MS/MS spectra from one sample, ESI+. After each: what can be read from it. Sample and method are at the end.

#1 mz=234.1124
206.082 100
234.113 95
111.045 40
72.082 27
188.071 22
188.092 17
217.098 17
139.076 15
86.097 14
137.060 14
Ion formula C13H16NO3+; adduct and structure open. Estimated probability 1.00. tR 6.1 min.
Annotated peaks: 72.082 C4H10N+ (C9H6O3 lost); 86.097 C5H12N+ (C8H4O3 lost); 111.045 C6H7O2+ (C7H9NO lost); 137.060 C8H9O2+ (C5H7NO lost); 139.076 C8H11O2+ (C5H5NO lost); 188.071 C11H10NO2+ (C2H6O lost); 206.082 C11H12NO3+ (C2H4 lost); 234.113 C13H16NO3+ (precursor)

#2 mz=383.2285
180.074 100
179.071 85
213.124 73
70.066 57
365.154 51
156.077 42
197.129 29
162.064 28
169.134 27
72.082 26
Ion C18H31N4O5+, likely [M+H]+ of C18H30N4O5; structure open. Estimated probability 0.99. tR 6.1 min.
Annotated peaks: 70.066 C4H8N+; 72.082 C4H10N+; 156.077 C6H10N3O2+; 169.134 C9H17N2O+; 179.071 C10H11O3+; 197.129 C10H17N2O2+ (C8H14N2O3 lost); 213.124 C10H17N2O3+ (C8H14N2O2 lost)

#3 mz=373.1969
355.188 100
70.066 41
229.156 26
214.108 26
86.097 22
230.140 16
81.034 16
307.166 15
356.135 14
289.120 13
Ion C17H29N2O7+, likely [M+H]+ of C17H28N2O7; structure open. Estimated probability 0.85. tR 6.1 min.
Annotated peaks: 70.066 C4H8N+; 81.034 C5H5O+; 86.097 C5H12N+; 214.108 C10H16NO4+ (C7H13NO3 lost); 229.156 C11H21N2O3+ (C6H8O4 lost); 230.140 C11H20NO4+ (C6H9NO3 lost); 289.120 C15H17N2O4+ (C2H12O3 lost); 307.166 C16H23N2O4+ (CH6O3 lost); 355.188 C17H27N2O6+ (H2O lost)

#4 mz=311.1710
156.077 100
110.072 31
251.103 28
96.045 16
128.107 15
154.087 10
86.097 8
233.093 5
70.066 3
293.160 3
Ion C14H23N4O4+, likely [M+H]+ of C14H22N4O4; structure open. Estimated probability 0.99. tR 6.1 min.
Annotated peaks: 86.097 C5H12N+; 96.045 C5H6NO+; 110.072 C5H8N3+; 128.107 C7H14NO+ (C7H9N3O3 lost); 154.087 C8H12NO2+ (C6H11N3O2 lost); 156.077 C6H10N3O2+ (C8H13NO2 lost); 233.093 C12H13N2O3+ (C2H10N2O lost); 251.103 C12H15N2O4+ (C2H8N2 lost)

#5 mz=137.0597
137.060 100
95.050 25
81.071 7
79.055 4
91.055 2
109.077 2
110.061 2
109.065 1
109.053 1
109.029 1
Ion formula C8H9O2+; adduct and structure open. Estimated probability 1.00. tR 6.1 min.
Annotated peaks: 79.055 C6H7+ (C2H2O2 lost); 81.071 C6H9+ (C2O2 lost); 91.055 C7H7+ (CH2O2 lost); 95.050 C6H7O+ (C2H2O lost); 109.029 C6H5O2+ (C2H4 lost); 109.065 C7H9O+ (CO lost); 137.060 C8H9O2+ (precursor)

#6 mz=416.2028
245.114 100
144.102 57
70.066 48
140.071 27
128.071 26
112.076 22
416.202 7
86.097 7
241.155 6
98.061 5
Ion C18H30N3O8+, likely [M+H]+ of C18H29N3O8; structure open. Estimated probability 0.99. tR 6.1 min.
Annotated peaks: 70.066 C4H8N+; 86.097 C5H12N+; 98.061 C5H8NO+; 112.076 C6H10NO+; 128.071 C6H10NO2+; 140.071 C7H10NO2+; 144.102 C7H14NO2+; 241.155 C12H21N2O3+ (C6H9NO5 lost); 245.114 C10H17N2O5+ (C8H13NO3 lost); 416.202 C18H30N3O8+ (precursor)

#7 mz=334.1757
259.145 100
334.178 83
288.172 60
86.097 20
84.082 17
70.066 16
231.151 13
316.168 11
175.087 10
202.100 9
Ion C17H24N3O4+, likely [M+H]+ of C17H23N3O4; structure open. Estimated probability 0.76. tR 6.1 min.
Annotated peaks: 70.066 C4H8N+; 84.082 C5H10N+; 86.097 C5H12N+; 175.087 C10H11N2O+ (C7H13NO3 lost); 231.151 C14H19N2O+ (C3H5NO3 lost); 259.145 C15H19N2O2+ (C2H5NO2 lost); 288.172 C16H22N3O2+ (CH2O2 lost); 316.168 C17H22N3O3+ (H2O lost); 334.178 C17H24N3O4+ (precursor)

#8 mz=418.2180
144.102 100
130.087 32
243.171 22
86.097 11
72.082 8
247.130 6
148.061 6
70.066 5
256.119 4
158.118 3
Ion C18H32N3O8+, likely [M+H]+ of C18H31N3O8; structure open. Estimated probability 0.94. tR 6.1 min.
Annotated peaks: 70.066 C4H8N+; 72.082 C4H10N+; 86.097 C5H12N+; 130.087 C6H12NO2+; 144.102 C7H14NO2+; 148.061 C5H10NO4+; 243.171 C12H23N2O3+ (C6H9NO5 lost); 247.130 C10H19N2O5+ (C8H13NO3 lost)

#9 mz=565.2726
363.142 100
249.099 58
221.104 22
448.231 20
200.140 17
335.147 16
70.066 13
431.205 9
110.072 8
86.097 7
Ion C24H37N8O8+, likely [M+H]+ of C24H36N8O8; structure open. Estimated probability 0.98. tR 6.1 min.
Annotated peaks: 70.066 C4H8N+; 86.097 C5H12N+; 110.072 C5H8N3+; 200.140 C9H18N3O2+; 221.104 C10H13N4O2+; 363.142 C15H19N6O5+; 431.205 C20H27N6O5+ (C4H10N2O3 lost); 448.231 C20H30N7O5+ (C4H7NO3 lost)

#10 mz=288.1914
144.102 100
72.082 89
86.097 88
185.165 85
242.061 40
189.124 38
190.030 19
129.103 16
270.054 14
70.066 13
Ion C13H26N3O4+, likely [M+H]+ of C13H25N3O4; structure open. Estimated probability 0.92. tR 6.1 min.
Annotated peaks: 70.066 C4H8N+; 72.082 C4H10N+; 86.097 C5H12N+; 129.103 C6H13N2O+ (C7H13NO3 lost); 144.102 C7H14NO2+ (C6H12N2O2 lost); 185.165 C10H21N2O+ (C3H5NO3 lost); 189.124 C8H17N2O3+ (C5H9NO lost)

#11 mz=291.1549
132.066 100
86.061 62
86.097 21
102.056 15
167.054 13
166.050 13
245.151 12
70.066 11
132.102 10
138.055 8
Ion C12H23N2O6+, likely [M+H]+ of C12H22N2O6; structure open. Estimated probability 1.00. tR 6.1 min.
Annotated peaks: 70.066 C4H8N+; 86.061 C4H8NO+; 86.097 C5H12N+; 102.056 C4H8NO2+ (C8H15NO4 lost); 132.066 C5H10NO3+ (C7H13NO3 lost); 132.102 C6H14NO2+ (C6H9NO4 lost); 138.055 C7H8NO2+ (C5H15NO4 lost); 245.151 C11H21N2O4+ (CH2O2 lost)

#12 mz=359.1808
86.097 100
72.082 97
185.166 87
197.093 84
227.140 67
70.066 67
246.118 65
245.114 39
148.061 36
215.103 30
Best ion formula, uncertain: C16H27N2O7+. This ion alone may not settle the call. Estimated probability 0.67. tR 6.1 min.
Annotated peaks: 70.066 C4H8N+; 72.082 C4H10N+; 86.097 C5H12N+; 148.061 C5H10NO4+; 185.166 C10H21N2O+ (C6H6O6 lost); 197.093 C9H13N2O3+ (C7H14O4 lost); 215.103 C9H15N2O4+ (C7H12O3 lost); 227.140 C11H19N2O3+ (C5H8O4 lost); 245.114 C10H17N2O5+ (C6H10O2 lost)

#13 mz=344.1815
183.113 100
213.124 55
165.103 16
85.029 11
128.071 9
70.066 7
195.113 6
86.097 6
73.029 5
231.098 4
Ion C15H26N3O6+, likely [M+H]+ of C15H25N3O6; structure open. Estimated probability 0.96. tR 6.1 min.
Annotated peaks: 70.066 C4H8N+; 73.029 C3H5O2+; 85.029 C4H5O2+; 86.097 C5H12N+; 128.071 C6H10NO2+; 165.103 C9H13N2O+ (C6H13NO5 lost); 183.113 C9H15N2O2+ (C6H11NO4 lost); 195.113 C10H15N2O2+ (C5H11NO4 lost); 213.124 C10H17N2O3+ (C5H9NO3 lost); 231.098 C9H15N2O5+ (C6H11NO lost)

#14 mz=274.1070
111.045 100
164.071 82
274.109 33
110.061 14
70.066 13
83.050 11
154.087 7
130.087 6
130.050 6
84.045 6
Best ion formula, uncertain: C15H16NO4+. Estimated probability 0.61. tR 6.1 min.
Annotated peaks: 70.066 C4H8N+; 83.050 C5H7O+ (C10H9NO3 lost); 84.045 C4H6NO+ (C11H10O3 lost); 110.061 C6H8NO+ (C9H8O3 lost); 111.045 C6H7O2+ (C9H9NO2 lost); 130.050 C5H8NO3+ (C10H8O lost); 154.087 C8H12NO2+ (C7H4O2 lost); 164.071 C9H10NO2+ (C6H6O2 lost); 274.109 C15H16NO4+ (precursor)

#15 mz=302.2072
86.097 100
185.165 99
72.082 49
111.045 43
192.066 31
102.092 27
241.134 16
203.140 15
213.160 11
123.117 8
Ion C14H28N3O4+, likely [M+H]+ of C14H27N3O4; structure open. Estimated probability 0.93. tR 6.1 min.
Annotated peaks: 72.082 C4H10N+; 86.097 C5H12N+; 102.092 C5H12NO+; 111.045 C6H7O2+ (C8H21N3O2 lost); 123.117 C9H15+ (C5H13N3O4 lost); 185.165 C10H21N2O+ (C4H7NO3 lost); 203.140 C9H19N2O3+ (C5H9NO lost); 213.160 C11H21N2O2+ (C3H7NO2 lost)
Candidates for C14H27N3O4 [M+H]+, with the chance of each: Ile-Val-Ala, CCC(C)C(N)C(=O)NC(C(=O)NC(C)C(=O)O)C(C)C (23%); Val-Ile-Ala, CCC(C)C(NC(=O)C(N)C(C)C)C(=O)NC(C)C(=O)O (4%); Leu-Val-Ala, CC(C)CC(N)C(=O)NC(C(=O)NC(C)C(=O)O)C(C)C (3%); not listed (70%)

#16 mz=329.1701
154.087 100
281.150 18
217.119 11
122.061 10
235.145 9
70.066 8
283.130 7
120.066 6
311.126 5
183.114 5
Ion C15H25N2O6+, likely [M+H]+ of C15H24N2O6; structure open. Estimated probability 0.95. tR 6.1 min.
Annotated peaks: 70.066 C4H8N+; 120.066 C4H10NO3+; 122.061 C7H8NO+; 154.087 C8H12NO2+ (C7H13NO4 lost); 183.114 C9H15N2O2+ (C6H10O4 lost); 217.119 C9H17N2O4+ (C6H8O2 lost); 235.145 C13H19N2O2+ (C2H6O4 lost); 281.150 C14H21N2O4+ (CH4O2 lost); 283.130 C13H19N2O5+ (C2H6O lost)

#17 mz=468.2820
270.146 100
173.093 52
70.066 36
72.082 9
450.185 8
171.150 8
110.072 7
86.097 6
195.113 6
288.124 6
Ion C22H38N5O6+, likely [M+H]+ of C22H37N5O6; structure open. Estimated probability 0.98. tR 6.1 min.
Annotated peaks: 70.066 C4H8N+; 72.082 C4H10N+; 86.097 C5H12N+; 110.072 C5H8N3+; 171.150 C9H19N2O+; 173.093 C7H13N2O3+; 195.113 C10H15N2O2+; 270.146 C12H20N3O4+ (C10H18N2O2 lost)

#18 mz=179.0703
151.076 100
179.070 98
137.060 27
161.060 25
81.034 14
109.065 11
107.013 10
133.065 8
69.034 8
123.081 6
Ion formula C10H11O3+; adduct and structure open. Estimated probability 0.99. tR 6.1 min.
Annotated peaks: 69.034 C4H5O+ (C6H6O2 lost); 81.034 C5H5O+ (C5H6O2 lost); 109.065 C7H9O+ (C3H2O2 lost); 123.081 C8H11O+ (C2O2 lost); 133.065 C9H9O+ (CH2O2 lost); 137.060 C8H9O2+ (C2H2O lost); 151.076 C9H11O2+ (CO lost); 161.060 C10H9O2+ (H2O lost); 179.070 C10H11O3+ (precursor)

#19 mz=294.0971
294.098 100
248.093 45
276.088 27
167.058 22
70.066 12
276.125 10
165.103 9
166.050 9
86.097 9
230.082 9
Ion formula C14H16NO6+; adduct and structure open. Estimated probability 0.98. tR 6.1 min.
Annotated peaks: 70.066 C4H8N+; 166.050 C8H8NO3+ (C6H8O3 lost); 167.058 C8H9NO3+•; 230.082 C13H12NO3+ (CH2O2 + H2O lost); 248.093 C13H14NO4+ (CH2O2 lost); 276.088 C14H14NO5+ (H2O lost); 294.098 C14H16NO6+ (precursor)

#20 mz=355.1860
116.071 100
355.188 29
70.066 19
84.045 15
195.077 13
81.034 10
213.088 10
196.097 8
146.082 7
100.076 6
Ion formula C17H27N2O6+; adduct and structure open. Estimated probability 1.00. tR 6.1 min.
Annotated peaks: 70.066 C4H8N+; 81.034 C5H5O+; 84.045 C4H6NO+; 100.076 C5H10NO+; 116.071 C5H10NO2+; 146.082 C6H12NO3+; 195.077 C9H11N2O3+ (C8H16O3 lost); 196.097 C10H14NO3+ (C7H13NO3 lost); 213.088 C9H13N2O4+ (C8H14O2 lost); 355.188 C17H27N2O6+ (precursor)

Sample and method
Source given for the study: cereal vinegar sediment (food)
Mass spectrometer: Q Exactive HF-X
Sample: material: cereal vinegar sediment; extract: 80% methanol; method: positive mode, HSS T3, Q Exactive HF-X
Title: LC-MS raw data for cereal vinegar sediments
Tags: cereal vinegar sediment, LC-MS
